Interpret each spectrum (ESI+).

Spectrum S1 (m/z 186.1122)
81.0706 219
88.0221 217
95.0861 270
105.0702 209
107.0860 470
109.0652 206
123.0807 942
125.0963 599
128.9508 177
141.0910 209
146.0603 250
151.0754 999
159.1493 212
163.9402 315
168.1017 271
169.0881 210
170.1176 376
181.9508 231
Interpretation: Ion formula C9H16NO3+; adduct and structure open. Estimated probability 0.99. RT 1.2 min.
Assigned peaks: m/z 168.1017 C9H14NO2+ (H2O lost); m/z 151.0754 C9H11O2+ (H2O + NH3 lost); m/z 141.0910 C8H13O2+ (CH3NO lost); m/z 109.0652 C7H9O+ (C2H7NO2 lost); m/z 107.0860 C8H11+ (CH5NO3 lost); m/z 105.0702 C8H9+ (CH7NO3 lost); m/z 95.0861 C7H11+ (C2H5NO3 lost); m/z 81.0706 C6H9+

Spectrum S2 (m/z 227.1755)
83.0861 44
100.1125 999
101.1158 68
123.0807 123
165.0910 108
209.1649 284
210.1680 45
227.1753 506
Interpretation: Ion formula C12H23N2O2+; adduct and structure open. Estimated probability 0.99. RT 1.4 min.
Assigned peaks: m/z 227.1753 C12H23N2O2+ (precursor); m/z 209.1649 C12H21N2O+ (H2O lost); m/z 100.1125 C6H14N+; m/z 83.0861 C6H11+

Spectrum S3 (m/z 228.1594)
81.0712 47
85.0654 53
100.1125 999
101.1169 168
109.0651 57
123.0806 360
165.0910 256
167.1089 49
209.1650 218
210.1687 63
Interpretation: Ion formula C12H22NO3+; adduct and structure open. Estimated probability 0.99. RT 1.4 min.
Assigned peaks: m/z 165.0910 C10H13O2+ (C2H9NO lost); m/z 109.0651 C7H9O+; m/z 100.1125 C6H14N+; m/z 85.0654 C5H9O+

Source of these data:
Listed for the study as a whole: Homo sapiens, environmental samples
Mass spectrometer: Orbitrap (Q-Exactive)
Study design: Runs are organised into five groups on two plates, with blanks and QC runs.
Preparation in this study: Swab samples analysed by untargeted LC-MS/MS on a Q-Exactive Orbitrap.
Material: swab
MassIVE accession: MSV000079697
